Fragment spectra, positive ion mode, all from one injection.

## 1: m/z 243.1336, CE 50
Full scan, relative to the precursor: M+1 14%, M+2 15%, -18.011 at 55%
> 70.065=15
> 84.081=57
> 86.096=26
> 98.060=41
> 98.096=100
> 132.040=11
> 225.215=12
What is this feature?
The ion is C11H19N2O4+. Estimated probability 0.99. tR 1133 s.
Assigned peaks: 70.065 C4H8N+ | 84.081 C5H10N+ | 86.096 C5H12N+ | 98.060 C5H8NO+ | 98.096 C6H12N+

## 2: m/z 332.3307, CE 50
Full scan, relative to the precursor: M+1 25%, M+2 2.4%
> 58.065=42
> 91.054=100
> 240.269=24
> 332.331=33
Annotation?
[M]+ of C23H42N: Benzyl-dimethyl-tetradecylammonium, CCCCCCCCCCCCCC[N+](C)(C)Cc1ccccc1, or an isomer much like it. Likely class: Benzene and substituted derivatives. Estimated probability 0.97. tR 1132 s.
Assigned peaks: 58.065 C3H8N+ | 91.054 C7H7+ | 240.269 C16H34N+ | 332.331 C23H42N+ (precursor)
Ranked candidates for C23H42N [M]+: Benzyl-dimethyl-tetradecylammonium, CCCCCCCCCCCCCC[N+](C)(C)Cc1ccccc1 97% | other 3%

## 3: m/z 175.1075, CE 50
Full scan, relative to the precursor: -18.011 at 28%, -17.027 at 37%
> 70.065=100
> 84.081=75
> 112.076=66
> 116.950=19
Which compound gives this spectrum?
The ion is C7H15N2O3+. Likely class: Carboxylic acids and derivatives. Estimated probability 0.99. tR 1133 s.
Assigned peaks: 70.065 C4H8N+ | 84.081 C5H10N+ | 112.076 C6H10NO+
Ranked candidates for C7H14N2O3 [M+H]+: N-epsilon-Formyl-L-lysine, NC(CCCCNC=O)C(=O)O 20% | other 80%

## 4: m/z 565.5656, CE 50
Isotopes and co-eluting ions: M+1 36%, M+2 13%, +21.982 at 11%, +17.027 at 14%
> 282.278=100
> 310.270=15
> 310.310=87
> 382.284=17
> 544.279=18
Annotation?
C36H73N2O2+; most likely C36H72N2O2 as [M+H]+. No structure assigned. Estimated probability 0.97. tR 1132 s.
Assigned peaks: 282.278 C18H36NO+ | 310.310 C20H40NO+
Ranked candidates for C36H72N2O2 [M+H]+: N-[2-(hexadecanoylamino)ethyl]octadecanamide, CCCCCCCCCCCCCCCCCC(=O)NCCNC(=O)CCCCCCCCCCCCCCC 10% | CCCCCCCCCCCCCCCCCC(=O)N(CCN)C(=O)CCCCCCCCCCCCCCC (in silico) 3% | other 87%

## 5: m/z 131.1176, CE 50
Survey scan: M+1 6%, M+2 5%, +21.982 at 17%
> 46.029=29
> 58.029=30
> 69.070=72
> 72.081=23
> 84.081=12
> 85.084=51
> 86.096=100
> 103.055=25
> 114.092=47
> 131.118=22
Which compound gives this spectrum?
C6H15N2O+; most likely C6H14N2O as [M+H]+. No structure assigned. Likely class: Carboxylic acids and derivatives. Estimated probability 0.97. tR 1133 s.
Assigned peaks: 46.029 CH4NO+ | 58.029 C2H4NO+ | 69.070 C5H9+ | 72.081 C4H10N+ | 84.081 C5H10N+ | 86.096 C5H12N+ | 114.092 C6H12NO+ | 131.118 C6H15N2O+ (precursor)
Ranked candidates for C6H14N2O [M+H]+: N-(5-aminopentyl)formamide, NCCCCCNC=O 45% | other 55%

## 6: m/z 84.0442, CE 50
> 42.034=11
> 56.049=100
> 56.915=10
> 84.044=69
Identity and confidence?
The ion is C4H6NO+. Possibly formed in the source. Estimated probability 0.98. tR 1133 s.
Assigned peaks: 42.034 C2H4N+ | 56.049 C3H6N+ | 84.044 C4H6NO+ (precursor)

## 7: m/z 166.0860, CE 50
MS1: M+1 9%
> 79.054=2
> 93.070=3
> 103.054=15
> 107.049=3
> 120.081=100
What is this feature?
[M+H]+ of Phenylalanine (C9H11NO2); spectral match. c1cccc(CC(N)C(=O)O)c1. Class: Carboxylic acids and derivatives. tR 1133 s.
Assigned peaks: 79.054 C6H7+ | 93.070 C7H9+ | 103.054 C8H7+ | 107.049 C7H7O+ | 120.081 C8H10N+

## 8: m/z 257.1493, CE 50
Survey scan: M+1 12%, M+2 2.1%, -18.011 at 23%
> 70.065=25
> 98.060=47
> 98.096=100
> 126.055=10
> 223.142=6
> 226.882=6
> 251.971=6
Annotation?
C12H21N2O4+; most likely C12H20N2O4 as [M+H]+. No structure assigned. Estimated probability 0.75. tR 1132 s.
Assigned peaks: 70.065 C4H8N+ | 98.060 C5H8NO+ | 98.096 C6H12N+ | 126.055 C6H8NO2+
Ranked candidates for C12H20N2O4 [M+H]+: CCC(C)C(NC(=O)CN1CCCC1=O)C(=O)O 10% | CC(C)CC(NC(=O)C1CCCN1C=O)C(=O)O (in silico) 6% | CCC(C)C(NC(=O)C1CCCN1C=O)C(=O)O (in silico) 5% | CC(C)CC(NC(=O)CN1CCCC1=O)C(=O)O 3% | other 76%

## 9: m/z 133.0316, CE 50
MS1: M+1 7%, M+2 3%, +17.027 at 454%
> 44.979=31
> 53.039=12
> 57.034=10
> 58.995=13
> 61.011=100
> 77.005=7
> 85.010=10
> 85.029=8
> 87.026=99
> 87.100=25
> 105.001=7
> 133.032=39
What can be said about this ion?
The ion is C5H9O2S+. Estimated probability 1.00. tR 1133 s.
Assigned peaks: 44.979 CHS+ | 53.039 C4H5+ | 57.034 C3H5O+ | 58.995 C2H3S+ | 61.011 C2H5S+ | 77.005 C2H5OS+ | 85.010 C4H5S+ | 85.029 C4H5O2+ | 87.026 C4H7S+ | 105.001 C3H5O2S+ | 133.032 C5H9O2S+ (precursor)

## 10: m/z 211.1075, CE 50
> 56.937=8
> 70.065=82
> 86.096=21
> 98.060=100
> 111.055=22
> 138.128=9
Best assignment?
The ion is C10H15N2O3+. Estimated probability 0.99. tR 1132 s.
Assigned peaks: 70.065 C4H8N+ | 86.096 C5H12N+ | 98.060 C5H8NO+ | 111.055 C5H7N2O+
Ranked candidates for C10H14N2O3 [M+H]+: Cyclic-Pro-hyp, O=C1C2CC(O)CN2C(=O)C2CCCN12 11% | other 89%

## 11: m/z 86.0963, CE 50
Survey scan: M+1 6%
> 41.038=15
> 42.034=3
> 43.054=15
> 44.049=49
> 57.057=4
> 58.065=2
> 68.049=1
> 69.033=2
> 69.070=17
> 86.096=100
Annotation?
The ion is C5H12N+. Possibly formed in the source. Estimated probability 1.00. tR 1134 s.
Assigned peaks: 41.038 C3H5+ | 42.034 C2H4N+ | 43.054 C3H7+ | 44.049 C2H6N+ | 58.065 C3H8N+ | 69.070 C5H9+ | 86.096 C5H12N+ (precursor)

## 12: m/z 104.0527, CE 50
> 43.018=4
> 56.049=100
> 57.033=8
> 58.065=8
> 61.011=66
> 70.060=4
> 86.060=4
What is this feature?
The ion is C4H10NS+. Possibly formed in the source. Estimated probability 1.00. tR 1132 s.
Assigned peaks: 56.049 C3H6N+ | 58.065 C3H8N+ | 61.011 C2H5S+

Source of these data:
Organism: Escherichia coli
Instrument: Thermo Orbitrap Exploris 240
Material: culture supernatant
Dose: 4x MIC
Strain: clinical isolate
Time: 2 h
Title: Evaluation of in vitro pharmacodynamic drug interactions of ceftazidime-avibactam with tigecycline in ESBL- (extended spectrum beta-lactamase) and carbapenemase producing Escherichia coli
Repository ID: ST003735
